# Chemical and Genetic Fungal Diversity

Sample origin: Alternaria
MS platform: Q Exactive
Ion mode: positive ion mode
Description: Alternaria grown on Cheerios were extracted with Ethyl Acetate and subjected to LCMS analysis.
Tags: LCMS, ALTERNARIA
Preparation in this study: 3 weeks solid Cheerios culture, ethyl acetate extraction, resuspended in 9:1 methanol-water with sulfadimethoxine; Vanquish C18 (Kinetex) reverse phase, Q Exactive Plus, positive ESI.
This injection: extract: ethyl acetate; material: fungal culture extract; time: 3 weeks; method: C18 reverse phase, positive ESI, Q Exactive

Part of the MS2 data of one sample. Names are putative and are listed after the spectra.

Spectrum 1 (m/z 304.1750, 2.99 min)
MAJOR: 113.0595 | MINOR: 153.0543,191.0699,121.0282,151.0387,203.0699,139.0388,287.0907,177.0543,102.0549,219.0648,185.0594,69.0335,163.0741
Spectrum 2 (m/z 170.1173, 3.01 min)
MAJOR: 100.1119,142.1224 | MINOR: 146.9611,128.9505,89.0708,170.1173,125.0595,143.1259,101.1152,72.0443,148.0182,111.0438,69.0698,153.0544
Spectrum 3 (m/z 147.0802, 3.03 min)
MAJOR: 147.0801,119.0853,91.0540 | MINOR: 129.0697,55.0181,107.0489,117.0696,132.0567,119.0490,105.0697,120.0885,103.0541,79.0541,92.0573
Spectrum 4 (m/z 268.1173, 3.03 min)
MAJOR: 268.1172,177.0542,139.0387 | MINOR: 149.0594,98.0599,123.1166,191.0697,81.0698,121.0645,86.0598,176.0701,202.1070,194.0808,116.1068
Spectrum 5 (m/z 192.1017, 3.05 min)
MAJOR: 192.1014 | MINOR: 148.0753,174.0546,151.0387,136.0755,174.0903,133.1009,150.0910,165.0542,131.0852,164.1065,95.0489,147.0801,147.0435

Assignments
1 (304.1750): Likely formula C14H22O6 ([M+NH4]+, ion C14H26NO6+).
Peak assignments: m/z 191.0699 C11H11O3+; m/z 153.0543 C8H9O3+; m/z 151.0387 C8H7O3+; m/z 139.0388 C7H7O3+; m/z 121.0282 C7H5O2+; m/z 113.0595 C6H9O2+
Chance of each structure for C14H22O6 [M+NH4]+: C=C(C)C(=O)OCCOCCOCCOC(=O)C(=C)C (53%); 8-[2-(2-methylprop-2-enoyloxy)ethoxy]-8-oxooctanoic acid, C=C(C)C(=O)OCCOC(=O)CCCCCCC(=O)O (3%); C=C(C)C(=O)OC(C)OCCOC(C)OC(=O)C(=C)C (3%); something else (41%)
2 (170.1173): Composition C9H16NO2+; not identified further.
Peak assignments: m/z 170.1173 C9H16NO2+ (precursor); m/z 142.1224 C8H16NO+; m/z 125.0595 C7H9O2+; m/z 100.1119 C6H14N+
3 (147.0802): Composition C10H11O+; not identified further.
Peak assignments: m/z 147.0801 C10H11O+ (precursor); m/z 132.0567 C9H8O+•; m/z 129.0697 C10H9+; m/z 119.0853 C9H11+; m/z 119.0490 C8H7O+; m/z 117.0696 C9H9+; m/z 107.0489 C7H7O+; m/z 105.0697 C8H9+; m/z 103.0541 C8H7+; m/z 91.0540 C7H7+; m/z 79.0541 C6H7+; m/z 55.0181 C3H3O+
4 (268.1173): Composition C13H18NO5+; not identified further.
Peak assignments: m/z 268.1172 C13H18NO5+ (precursor); m/z 202.1070 C9H16NO4+; m/z 194.0808 C10H12NO3+; m/z 191.0697 C11H11O3+; m/z 177.0542 C10H9O3+; m/z 176.0701 C10H10NO2+; m/z 149.0594 C9H9O2+; m/z 139.0387 C7H7O3+; m/z 123.1166 C9H15+; m/z 121.0645 C8H9O+; m/z 116.1068 C6H14NO+; m/z 98.0599 C5H8NO+; m/z 86.0598 C4H8NO+; m/z 81.0698 C6H9+
5 (192.1017): Composition C11H14NO2+; not identified further.
Peak assignments: m/z 192.1014 C11H14NO2+ (precursor); m/z 174.0903 C11H12NO+; m/z 164.1065 C10H14NO+; m/z 150.0910 C9H12NO+; m/z 148.0753 C9H10NO+; m/z 147.0801 C10H11O+; m/z 147.0435 C9H7O2+; m/z 136.0755 C8H10NO+; m/z 133.1009 C10H13+; m/z 131.0852 C10H11+; m/z 95.0489 C6H7O+
